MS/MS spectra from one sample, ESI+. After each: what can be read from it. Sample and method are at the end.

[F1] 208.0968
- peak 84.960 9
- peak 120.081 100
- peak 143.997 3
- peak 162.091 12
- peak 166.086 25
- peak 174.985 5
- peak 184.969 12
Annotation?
N-acetylphenylalanine, C11H13NO3, [M+H]+, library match (level 2). SMILES CC(=O)NC(Cc1ccccc1)C(=O)O A positional isomer or stereoisomer could give the same spectrum. Belongs to Organic acids and derivatives > Carboxylic acids and derivatives. tR 2.3 min.
Peak formulas, by exact mass: 166.086 = C9H12NO2+ loss of C2H2O; 162.091 = C10H12NO+ loss of CH2O2; 120.081 = C8H10N+ phenylalanine immonium

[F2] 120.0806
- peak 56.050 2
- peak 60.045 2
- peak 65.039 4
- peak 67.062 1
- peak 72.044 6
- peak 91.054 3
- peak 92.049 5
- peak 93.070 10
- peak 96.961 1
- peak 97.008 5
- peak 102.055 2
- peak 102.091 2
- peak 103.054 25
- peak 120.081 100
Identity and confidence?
The ion is C8H10N+. Likely class: Organonitrogen compounds. May be an in-source fragment. tR 2.3 min.
Peak formulas, by exact mass: 120.081 = C8H10N+ precursor; 103.054 = C8H7+ loss of NH3; 93.070 = C7H9+ loss of HCN; 92.049 = C6H6N+ loss of C2H4; 91.054 = C7H7+ loss of CH3N; 65.039 = C5H5+ loss of C3H5N; 56.050 = C3H6N+ loss of C5H4

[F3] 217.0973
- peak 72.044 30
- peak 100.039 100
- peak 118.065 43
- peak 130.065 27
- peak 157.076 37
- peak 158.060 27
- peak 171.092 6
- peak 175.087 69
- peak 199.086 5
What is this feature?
No confident match or formula. tR 2.4 min.

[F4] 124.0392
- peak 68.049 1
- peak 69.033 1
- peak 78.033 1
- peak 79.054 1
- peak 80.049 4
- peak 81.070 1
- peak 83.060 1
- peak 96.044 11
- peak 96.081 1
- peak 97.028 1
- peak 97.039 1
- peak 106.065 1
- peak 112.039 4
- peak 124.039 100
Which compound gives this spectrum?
The ion is C6H6NO2+. tR 2.5 min.
Peak formulas, by exact mass: 124.039 = C6H6NO2+ precursor; 97.028 = C5H5O2+ loss of HCN; 96.044 = C5H6NO+ loss of CO; 80.049 = C5H6N+ loss of CO2; 78.033 = C5H4N+ loss of CH2O2; 69.033 = C4H5O+ loss of C2HNO; 68.049 = C4H6N+ loss of C2O2

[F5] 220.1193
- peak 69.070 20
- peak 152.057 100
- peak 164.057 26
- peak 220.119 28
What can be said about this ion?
C10H14N5O+; most likely C10H13N5O as [M+H]+. No structure assigned. tR 2.5 min.
Ranked candidates for C10H13N5O [M+H]+: 8-oxo-isopentenyladenine, CC(C)=CCNc1ncnc2[nH]c(=O)[nH]c12: 0.42; 6-(3-methylbut-2-enylimino)-3,5-dihydropurin-2-one, CC(C)=CCN=C1NC(=O)NC2=NC=NC21: 0.18; something else: 0.40
Peak formulas, by exact mass: 220.119 = C10H14N5O+ precursor; 164.057 = C6H6N5O+ loss of C4H8; 152.057 = C5H6N5O+ loss of C5H8; 69.070 = C5H9+

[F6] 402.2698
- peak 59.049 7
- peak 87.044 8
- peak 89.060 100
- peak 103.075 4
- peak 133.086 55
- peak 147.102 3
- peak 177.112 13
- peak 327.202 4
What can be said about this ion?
C17H40NO9+; most likely C17H36O9 as [M+NH4]+. No structure assigned. Likely class: Organooxygen compounds. tR 2.6 min.
Ranked candidates for C17H36O9 [M+NH4]+: COCCOCCOCCOCCOCCOCCOCCOCCO: 0.23; OCCOCCOCCOCCCOCCOCCOCCOCCO (in silico): 0.06; OCCOCCOCCCOCCOCCOCCOCCOCCO (in silico): 0.03; something else: 0.68
Peak formulas, by exact mass: 177.112 = C8H17O4+; 133.086 = C6H13O3+; 89.060 = C4H9O2+; 87.044 = C4H7O2+; 59.049 = C3H7O+

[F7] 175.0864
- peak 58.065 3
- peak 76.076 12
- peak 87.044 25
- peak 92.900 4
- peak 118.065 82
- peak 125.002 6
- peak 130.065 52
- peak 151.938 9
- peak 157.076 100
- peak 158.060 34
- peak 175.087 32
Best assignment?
The ion is C10H11N2O+. May be an in-source fragment. tR 2.6 min.
Peak formulas, by exact mass: 175.087 = C10H11N2O+ precursor; 158.060 = C10H8NO+ loss of NH3; 157.076 = C10H9N2+ loss of H2O; 130.065 = C9H8N+ loss of CH3NO; 118.065 = C8H8N+ loss of C2H3NO

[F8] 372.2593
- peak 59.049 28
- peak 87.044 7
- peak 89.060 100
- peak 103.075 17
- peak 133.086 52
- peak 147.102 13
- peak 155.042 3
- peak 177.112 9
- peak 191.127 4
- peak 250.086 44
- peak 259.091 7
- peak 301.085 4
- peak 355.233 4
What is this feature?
C16H38NO8+; most likely C16H34O8 as [M+NH4]+. No structure assigned. Likely class: Organooxygen compounds. tR 2.6 min.
Ranked candidates for C16H34O8 [M+NH4]+: COCCOCCOCCOCCOCCOCCOCCOC: 0.08; CC(O)COC(C)COCCOCCOCCOCCOCCO (in silico): 0.06; OCCCOCCOCCOCCOCCOCCOCCCO: 0.04; something else: 0.82
Peak formulas, by exact mass: 191.127 = C9H19O4+; 177.112 = C8H17O4+; 147.102 = C7H15O3+; 133.086 = C6H13O3+; 103.075 = C5H11O2+; 89.060 = C4H9O2+; 87.044 = C4H7O2+; 59.049 = C3H7O+

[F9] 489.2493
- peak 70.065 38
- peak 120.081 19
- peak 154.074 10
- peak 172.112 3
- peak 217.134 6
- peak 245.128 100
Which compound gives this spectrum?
The ion is C28H33N4O4+. tR 2.6 min.
Peak formulas, by exact mass: 245.128 = C14H17N2O2+; 217.134 = C13H17N2O+; 120.081 = C8H10N+; 70.065 = C4H8N+

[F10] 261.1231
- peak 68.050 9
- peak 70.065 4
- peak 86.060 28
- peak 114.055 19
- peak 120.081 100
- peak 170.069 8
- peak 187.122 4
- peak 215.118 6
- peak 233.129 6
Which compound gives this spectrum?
Formula C14H16N2O3, ion [M+H]+. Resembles cyclo(Phe-4-Hyp) (O=C1NC(Cc2ccccc2)C(=O)N2CC(O)CC12) but not peak for peak; possibly an isomer. Ambiguous: cyclo(-L-Phe-D-6-Hyp) (O=C1C(Cc2ccccc2)NC(=O)C2(O)CCCN12) fits too. Belongs to Carboxylic acids and derivatives. tR 2.6 min.
Peak formulas, by exact mass: 215.118 = C13H15N2O+ loss of CH2O2; 187.122 = C12H15N2+ loss of C2H2O3; 120.081 = C8H10N+; 114.055 = C5H8NO2+; 86.060 = C4H8NO+; 70.065 = C4H8N+; 68.050 = C4H6N+

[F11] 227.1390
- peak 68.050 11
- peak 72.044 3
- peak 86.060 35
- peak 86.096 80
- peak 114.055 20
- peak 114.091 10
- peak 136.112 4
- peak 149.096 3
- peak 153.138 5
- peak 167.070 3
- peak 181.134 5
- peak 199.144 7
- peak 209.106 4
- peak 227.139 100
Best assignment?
C11H19N2O3+; most likely C11H18N2O3 as [M+H]+. No structure assigned. Likely class: Carboxylic acids and derivatives. tR 2.6 min.
Ranked candidates for C11H18N2O3 [M+H]+: cyclo(L-Leu-L-4-Hyp), CC(C)CC1NC(=O)C2CC(O)CN2C1=O: 0.06; CC(C)CC1NC(=O)C2C(O)CCN2C1=O: 0.06; CCC(C)C1NC(=O)C2CC(O)CN2C1=O: 0.05; CCC(C)C1NC(=O)C2C(O)CCN2C1=O: 0.05; something else: 0.78
Peak formulas, by exact mass: 227.139 = C11H19N2O3+ precursor; 199.144 = C10H19N2O2+ loss of CO; 181.134 = C10H17N2O+ loss of CH2O2; 167.070 = C9H11O3+ loss of C2H8N2; 153.138 = C9H17N2+ loss of C2H2O3; 136.112 = C9H14N+ loss of C2H5NO3; 114.091 = C6H12NO+; 114.055 = C5H8NO2+; 86.096 = C5H12N+; 86.060 = C4H8NO+; 68.050 = C4H6N+

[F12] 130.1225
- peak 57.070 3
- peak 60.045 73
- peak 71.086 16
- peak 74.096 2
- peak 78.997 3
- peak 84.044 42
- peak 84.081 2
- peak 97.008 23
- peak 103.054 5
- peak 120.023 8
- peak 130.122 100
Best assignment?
C7H16NO+; most likely C7H15NO as [M+H]+. No structure assigned. tR 2.7 min.
Ranked candidates for C7H15NO [M+H]+: N-(2-methylbutyl)acetamide, CCC(C)CNC(C)=O: 0.11; N-pentylacetamide, CCCCCNC(C)=O: 0.09; N-(3-Methylbutyl)acetamide, CC(=O)NCCC(C)C: 0.07; something else: 0.73
Peak formulas, by exact mass: 130.122 = C7H16NO+ precursor; 71.086 = C5H11+ loss of C2H5NO; 60.045 = C2H6NO+ loss of C5H10

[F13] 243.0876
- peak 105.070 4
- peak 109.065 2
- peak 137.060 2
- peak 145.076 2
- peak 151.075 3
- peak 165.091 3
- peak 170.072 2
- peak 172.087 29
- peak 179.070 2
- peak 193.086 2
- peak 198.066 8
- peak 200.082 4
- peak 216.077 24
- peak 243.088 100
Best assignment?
Tentative: lumichrome (C12H10N4O2, [M+H]+), O=c1[nH]c(=O)c2nc3cc(C)c(C)cc3nc2[nH]1, or a close isomer. Class: Organoheterocyclic compounds / Pteridines and derivatives. tR 2.7 min.
Peak formulas, by exact mass: 243.088 = C12H11N4O2+ precursor; 216.077 = C11H10N3O2+ loss of HCN; 200.082 = C11H10N3O+ loss of HNCO; 198.066 = C11H8N3O+ loss of CH3NO; 172.087 = C10H10N3+ loss of C2HNO2; 170.072 = C10H8N3+ loss of C2H3NO2; 145.076 = C9H9N2+ loss of C3H2N2O2

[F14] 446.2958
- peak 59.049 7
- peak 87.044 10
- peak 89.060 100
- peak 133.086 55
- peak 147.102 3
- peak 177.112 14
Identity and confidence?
C19H44NO10+; most likely C19H40O10 as [M+NH4]+. No structure assigned. tR 2.7 min.
Ranked candidates for C19H40O10 [M+NH4]+: CC(O)COCCOCCOCCOCCOCCOCCOCCOCCO: 0.27; CC(CO)OCCOCCOCCOCCOCCOCCOCCOCCO (in silico): 0.09; nonaethylene glycol monomethyl ether, COCCOCCOCCOCCOCCOCCOCCOCCOCCO: 0.07; OCCCOCCOCCOCCOCCOCCOCCOCCOCCO (in silico): 0.04; something else: 0.53
Peak formulas, by exact mass: 177.112 = C8H17O4+; 133.086 = C6H13O3+; 89.060 = C4H9O2+; 87.044 = C4H7O2+; 59.049 = C3H7O+

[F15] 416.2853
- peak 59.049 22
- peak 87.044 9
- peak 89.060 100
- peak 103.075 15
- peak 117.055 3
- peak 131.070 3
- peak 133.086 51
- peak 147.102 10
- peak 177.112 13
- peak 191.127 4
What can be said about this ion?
C18H42NO9+; most likely C18H38O9 as [M+NH4]+. No structure assigned. tR 2.7 min.
Ranked candidates for C18H38O9 [M+NH4]+: CC(O)COC(C)COCCOCCOCCOCCOCCOCCO (in silico): 0.13; COCCOCCOCCOCCOCCOCCOCCOCCCO: 0.05; COCCOCCOCCOCCOCCOCCOCCOCCOC: 0.05; CC(CO)OCC(C)OCCOCCOCCOCCOCCOCCO (in silico): 0.03; something else: 0.74
Peak formulas, by exact mass: 191.127 = C9H19O4+; 177.112 = C8H17O4+; 147.102 = C7H15O3+; 133.086 = C6H13O3+; 103.075 = C5H11O2+; 89.060 = C4H9O2+; 87.044 = C4H7O2+; 59.049 = C3H7O+

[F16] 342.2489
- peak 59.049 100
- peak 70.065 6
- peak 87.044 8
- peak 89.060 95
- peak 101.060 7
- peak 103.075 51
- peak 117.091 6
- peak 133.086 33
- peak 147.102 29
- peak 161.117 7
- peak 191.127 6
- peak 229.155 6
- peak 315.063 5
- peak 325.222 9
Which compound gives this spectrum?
C15H36NO7+; most likely C15H32O7 as [M+NH4]+. No structure assigned. Likely class: Organooxygen compounds. tR 2.7 min.
Ranked candidates for C15H32O7 [M+NH4]+: CCOCCOCCOCCOCCOCCOCCOC: 0.11; COCCOCCCOCCOCCOCCOCCOC (in silico): 0.08; OCCCOCCCOCCCOCCOCCOCCO (in silico): 0.03; something else: 0.78
Peak formulas, by exact mass: 325.222 = C15H33O7+ loss of NH3; 161.117 = C8H17O3+; 147.102 = C7H15O3+; 133.086 = C6H13O3+; 117.091 = C6H13O2+; 103.075 = C5H11O2+; 101.060 = C5H9O2+; 89.060 = C4H9O2+; 87.044 = C4H7O2+; 59.049 = C3H7O+

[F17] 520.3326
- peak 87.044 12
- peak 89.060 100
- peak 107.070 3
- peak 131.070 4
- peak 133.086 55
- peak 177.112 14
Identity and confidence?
Level 2: undecaethylene glycol | C22H46O12 | [M+NH4]+ | O(CCOCCOCCOCCOCCO)CCOCCOCCOCCOCCOCCO. Class: Organic oxygen compounds > Organooxygen compounds. tR 2.7 min.
Peak formulas, by exact mass: 177.112 = C8H17O4+ from *CCOCCOCCOCCO; 133.086 = C6H13O3+ from *CCOCCOCCO; 131.070 = C6H11O3+; 89.060 = C4H9O2+ from *CCOCCO; 87.044 = C4H7O2+

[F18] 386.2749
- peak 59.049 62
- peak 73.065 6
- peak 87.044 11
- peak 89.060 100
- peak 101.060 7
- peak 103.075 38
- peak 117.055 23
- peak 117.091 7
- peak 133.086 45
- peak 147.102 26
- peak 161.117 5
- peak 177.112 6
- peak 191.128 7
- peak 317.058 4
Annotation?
C17H40NO8+; most likely C17H36O8 as [M+NH4]+. No structure assigned. tR 2.7 min.
Peak formulas, by exact mass: 191.128 = C9H19O4+; 177.112 = C8H17O4+; 161.117 = C8H17O3+; 147.102 = C7H15O3+; 133.086 = C6H13O3+; 117.091 = C6H13O2+; 117.055 = C5H9O3+; 103.075 = C5H11O2+; 101.060 = C5H9O2+; 89.060 = C4H9O2+; 87.044 = C4H7O2+; 73.065 = C4H9O+; 59.049 = C3H7O+

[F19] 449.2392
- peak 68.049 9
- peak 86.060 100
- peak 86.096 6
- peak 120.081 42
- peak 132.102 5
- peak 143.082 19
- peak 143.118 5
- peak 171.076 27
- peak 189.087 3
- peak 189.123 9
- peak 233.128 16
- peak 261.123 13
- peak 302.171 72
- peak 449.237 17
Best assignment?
C22H33N4O6+; most likely C22H32N4O6 as [M+H]+. No structure assigned. Likely class: Carboxylic acids and derivatives. tR 2.7 min.
Peak formulas, by exact mass: 449.237 = C22H33N4O6+ precursor; 302.171 = C13H24N3O5+; 261.123 = C14H17N2O3+; 233.128 = C13H17N2O2+; 189.123 = C8H17N2O3+; 171.076 = C7H11N2O3+; 143.118 = C7H15N2O+; 143.082 = C6H11N2O2+; 132.102 = C6H14NO2+; 120.081 = C8H10N+; 86.096 = C5H12N+; 86.060 = C4H8NO+; 68.049 = C4H6N+

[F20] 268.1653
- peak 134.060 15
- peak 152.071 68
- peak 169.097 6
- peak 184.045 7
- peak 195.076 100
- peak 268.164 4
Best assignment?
Best ion formula, uncertain: C13H22N3O3+. Another ion of the same compound would help confirm this. tR 2.8 min.
Peak formulas, by exact mass: 268.164 = C13H22N3O3+ precursor; 195.076 = C9H11N2O3+ loss of C4H11N; 169.097 = C8H13N2O2+ loss of C5H9NO; 152.071 = C8H10NO2+; 134.060 = C8H8NO+

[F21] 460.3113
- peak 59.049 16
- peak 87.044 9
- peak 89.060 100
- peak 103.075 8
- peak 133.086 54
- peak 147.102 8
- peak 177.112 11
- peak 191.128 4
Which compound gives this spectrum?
C20H46NO10+; most likely C20H42O10 as [M+NH4]+. No structure assigned. Likely class: Organooxygen compounds. tR 2.8 min.
Ranked candidates for C20H42O10 [M+NH4]+: CC(O)COC(C)COCCOCCOCCOCCOCCOCCOCCO (in silico): 0.09; CC(CO)OCC(C)OCCOCCOCCOCCOCCOCCOCCO (in silico): 0.06; something else: 0.85
Peak formulas, by exact mass: 177.112 = C8H17O4+; 147.102 = C7H15O3+; 133.086 = C6H13O3+; 103.075 = C5H11O2+; 89.060 = C4H9O2+; 87.044 = C4H7O2+; 59.049 = C3H7O+

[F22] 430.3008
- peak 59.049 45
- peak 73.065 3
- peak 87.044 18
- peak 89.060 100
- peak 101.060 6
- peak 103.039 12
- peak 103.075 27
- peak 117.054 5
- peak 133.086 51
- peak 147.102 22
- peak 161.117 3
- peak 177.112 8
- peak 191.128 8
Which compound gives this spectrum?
C19H44NO9+; most likely C19H40O9 as [M+NH4]+. No structure assigned. Likely class: Organooxygen compounds. tR 2.8 min.
Peak formulas, by exact mass: 191.128 = C9H19O4+; 177.112 = C8H17O4+; 147.102 = C7H15O3+; 133.086 = C6H13O3+; 117.054 = C5H9O3+; 103.075 = C5H11O2+; 103.039 = C4H7O3+; 101.060 = C5H9O2+; 89.060 = C4H9O2+; 87.044 = C4H7O2+; 59.049 = C3H7O+

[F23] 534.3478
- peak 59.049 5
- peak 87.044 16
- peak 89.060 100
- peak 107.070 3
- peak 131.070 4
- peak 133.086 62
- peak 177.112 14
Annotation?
C23H52NO12+; most likely C23H48O12 as [M+NH4]+. No structure assigned. Likely class: Organooxygen compounds. tR 2.8 min.
Ranked candidates for C23H48O12 [M+NH4]+: CC(O)COCCOCCOCCOCCOCCOCCOCCOCCOCCOCCO: 0.30; COCCOCCOCCOCCOCCOCCOCCOCCOCCOCCOCCO: 0.28; OCCCOCCOCCOCCOCCOCCOCCOCCOCCOCCOCCO: 0.12; CC(CO)OCCOCCOCCOCCOCCOCCOCCOCCOCCOCCO (in silico): 0.03; something else: 0.27
Peak formulas, by exact mass: 177.112 = C8H17O4+; 133.086 = C6H13O3+; 89.060 = C4H9O2+; 87.044 = C4H7O2+; 59.049 = C3H7O+

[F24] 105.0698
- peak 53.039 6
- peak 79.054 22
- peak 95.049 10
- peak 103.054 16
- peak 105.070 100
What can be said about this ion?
The ion is C8H9+. tR 2.8 min.
Peak formulas, by exact mass: 105.070 = C8H9+ precursor; 79.054 = C6H7+ loss of C2H2; 53.039 = C4H5+ loss of C4H4

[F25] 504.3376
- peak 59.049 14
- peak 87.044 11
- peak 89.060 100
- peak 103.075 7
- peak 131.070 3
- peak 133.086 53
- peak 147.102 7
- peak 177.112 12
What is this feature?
C22H50NO11+; most likely C22H46O11 as [M+NH4]+. No structure assigned. tR 2.8 min.
Ranked candidates for C22H46O11 [M+NH4]+: CC(O)COC(C)COCCOCCOCCOCCOCCOCCOCCOCCO (in silico): 0.08; COCCOCCOCCOCCOCCOCCOCCOCCOCCOCCOC: 0.08; COCCOCCOCCOCCOCCOCCOCCOCCOCCOCCCO: 0.03; something else: 0.81
Peak formulas, by exact mass: 177.112 = C8H17O4+; 147.102 = C7H15O3+; 133.086 = C6H13O3+; 103.075 = C5H11O2+; 89.060 = C4H9O2+; 87.044 = C4H7O2+; 59.049 = C3H7O+

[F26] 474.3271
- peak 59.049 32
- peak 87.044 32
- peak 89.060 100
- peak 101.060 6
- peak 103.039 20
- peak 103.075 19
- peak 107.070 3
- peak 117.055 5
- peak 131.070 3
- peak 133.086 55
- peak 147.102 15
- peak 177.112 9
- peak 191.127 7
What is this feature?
C21H48NO10+; most likely C21H44O10 as [M+NH4]+. No structure assigned. Likely class: Organooxygen compounds. tR 2.8 min.
Ranked candidates for C21H44O10 [M+NH4]+: CCOCCOCCOCCOCCOCCOCCOCCOCCOCCOC: 0.12; something else: 0.88
Peak formulas, by exact mass: 191.127 = C9H19O4+; 177.112 = C8H17O4+; 147.102 = C7H15O3+; 133.086 = C6H13O3+; 117.055 = C5H9O3+; 103.075 = C5H11O2+; 103.039 = C4H7O3+; 101.060 = C5H9O2+; 89.060 = C4H9O2+; 87.044 = C4H7O2+; 59.049 = C3H7O+

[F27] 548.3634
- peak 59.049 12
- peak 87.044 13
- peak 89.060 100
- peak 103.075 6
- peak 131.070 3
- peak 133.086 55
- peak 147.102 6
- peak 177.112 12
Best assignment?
C24H54NO12+; most likely C24H50O12 as [M+NH4]+. No structure assigned. Likely class: Organooxygen compounds. tR 2.8 min.
Ranked candidates for C24H50O12 [M+NH4]+: CCOCCOCCOCCOCCOCCOCCOCCOCCOCCOCCOCCO (in silico): 0.13; something else: 0.87
Peak formulas, by exact mass: 177.112 = C8H17O4+; 147.102 = C7H15O3+; 133.086 = C6H13O3+; 103.075 = C5H11O2+; 89.060 = C4H9O2+; 87.044 = C4H7O2+; 59.049 = C3H7O+

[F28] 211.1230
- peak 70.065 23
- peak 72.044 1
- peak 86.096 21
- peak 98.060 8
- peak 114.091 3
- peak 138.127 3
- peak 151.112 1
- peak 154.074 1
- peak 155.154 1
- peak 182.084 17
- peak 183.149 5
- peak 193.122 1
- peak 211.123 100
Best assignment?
C14H15N2+; most likely C14H14N2 as [M+H]+. No structure assigned. tR 2.8 min.
Ranked candidates for C14H14N2 [M+H]+: 1-propyl-9H-pyrido[3,4-b]indole, CCCc1nccc2c1[nH]c1ccccc12: 0.45; 3-Amino-9-ethylcarbazole, CCn1c2ccccc2c2cc(N)ccc21: 0.26; something else: 0.29
Peak formulas, by exact mass: 211.123 = C14H15N2+ precursor; 182.084 = C12H10N2+•; 70.065 = C4H8N+

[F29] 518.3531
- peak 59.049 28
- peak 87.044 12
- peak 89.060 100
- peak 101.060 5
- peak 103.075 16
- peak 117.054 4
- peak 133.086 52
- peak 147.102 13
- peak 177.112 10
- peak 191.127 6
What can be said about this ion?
C23H52NO11+; most likely C23H48O11 as [M+NH4]+. No structure assigned. Likely class: Organooxygen compounds. tR 2.8 min.
Peak formulas, by exact mass: 191.127 = C9H19O4+; 177.112 = C8H17O4+; 147.102 = C7H15O3+; 133.086 = C6H13O3+; 103.075 = C5H11O2+; 101.060 = C5H9O2+; 89.060 = C4H9O2+; 87.044 = C4H7O2+; 59.049 = C3H7O+

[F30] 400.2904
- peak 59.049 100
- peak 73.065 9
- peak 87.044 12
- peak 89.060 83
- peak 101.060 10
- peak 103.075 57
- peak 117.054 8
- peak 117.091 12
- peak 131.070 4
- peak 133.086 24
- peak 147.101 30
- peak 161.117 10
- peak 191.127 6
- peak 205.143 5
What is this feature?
C18H42NO8+; most likely C18H38O8 as [M+NH4]+. No structure assigned. Likely class: Organooxygen compounds. tR 2.8 min.
Peak formulas, by exact mass: 205.143 = C10H21O4+; 191.127 = C9H19O4+; 161.117 = C8H17O3+; 147.101 = C7H15O3+; 133.086 = C6H13O3+; 117.091 = C6H13O2+; 117.054 = C5H9O3+; 103.075 = C5H11O2+; 101.060 = C5H9O2+; 89.060 = C4H9O2+; 87.044 = C4H7O2+; 73.065 = C4H9O+; 59.049 = C3H7O+

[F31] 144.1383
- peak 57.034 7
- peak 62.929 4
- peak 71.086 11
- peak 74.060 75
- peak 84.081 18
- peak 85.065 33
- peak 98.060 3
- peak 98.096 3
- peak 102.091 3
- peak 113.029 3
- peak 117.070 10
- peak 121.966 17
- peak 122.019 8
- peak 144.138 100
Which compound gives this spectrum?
C8H18NO+; most likely C8H17NO as [M+H]+. No structure assigned. tR 2.8 min.
Ranked candidates for C8H17NO [M+H]+: N-pentylpropanamide, CCCCCNC(=O)CC: 0.22; something else: 0.78
Peak formulas, by exact mass: 144.138 = C8H18NO+ precursor; 102.091 = C5H12NO+ loss of C3H6; 98.096 = C6H12N+ loss of C2H6O; 85.065 = C5H9O+ loss of C3H9N; 84.081 = C5H10N+ loss of C3H8O; 74.060 = C3H8NO+ loss of C5H10; 71.086 = C5H11+ loss of C3H7NO; 57.034 = C3H5O+ loss of C5H13N

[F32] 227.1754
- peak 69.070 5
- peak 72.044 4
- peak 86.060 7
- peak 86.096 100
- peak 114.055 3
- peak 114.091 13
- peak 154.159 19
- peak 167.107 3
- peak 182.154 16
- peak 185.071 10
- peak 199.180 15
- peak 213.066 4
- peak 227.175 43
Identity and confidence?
C12H23N2O2+; most likely C12H22N2O2 as [M+H]+. No structure assigned. tR 2.8 min.
Ranked candidates for C12H22N2O2 [M+H]+: Cyclo(L-leucyl-leucyl), CC(C)CC1NC(=O)C(CC(C)C)NC1=O: 0.51; Cyclo-(Leu-Ile), CCC(C)C1N=C(O)C(CC(C)C)N=C1O: 0.04; something else: 0.45
Peak formulas, by exact mass: 227.175 = C12H23N2O2+ precursor; 199.180 = C11H23N2O+ loss of CO; 182.154 = C11H20NO+ loss of CH3NO; 154.159 = C10H20N+ loss of C2H3NO2; 114.091 = C6H12NO+; 86.096 = C5H12N+; 86.060 = C4H8NO+; 69.070 = C5H9+

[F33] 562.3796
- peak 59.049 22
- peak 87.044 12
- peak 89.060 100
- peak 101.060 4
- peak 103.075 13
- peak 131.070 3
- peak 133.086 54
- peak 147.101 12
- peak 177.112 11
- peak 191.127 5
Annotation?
C25H56NO12+; most likely C25H52O12 as [M+NH4]+. No structure assigned. tR 2.8 min.
Ranked candidates for C25H52O12 [M+NH4]+: CC(C)OCCOCCOCCOCCOCCOCCOCCOCCOCCOCCOCCO: 0.06; CCOCCOCCOCCOCCOCCOCCOCCOCCOCCOCCOCCOC: 0.05; CC(COCCOCCOCCOCCOCCO)OCC(C)OCC(C)OCCOCCOCCO (in silico): 0.04; something else: 0.85
Peak formulas, by exact mass: 191.127 = C9H19O4+; 177.112 = C8H17O4+; 147.101 = C7H15O3+; 133.086 = C6H13O3+; 103.075 = C5H11O2+; 101.060 = C5H9O2+; 89.060 = C4H9O2+; 87.044 = C4H7O2+; 59.049 = C3H7O+

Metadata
Source given for the study: community of bacterial strains
Mass spectrometer: Q Exactive Plus
Medium: marine broth
Setting: sponge inner cup
Extract: ethyl acetate
Method: Q Exactive Plus, C18, positive mode
Material: bacterial culture ethyl acetate extract
Data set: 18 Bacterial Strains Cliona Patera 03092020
Tags: bacteria, marine, cliona patera
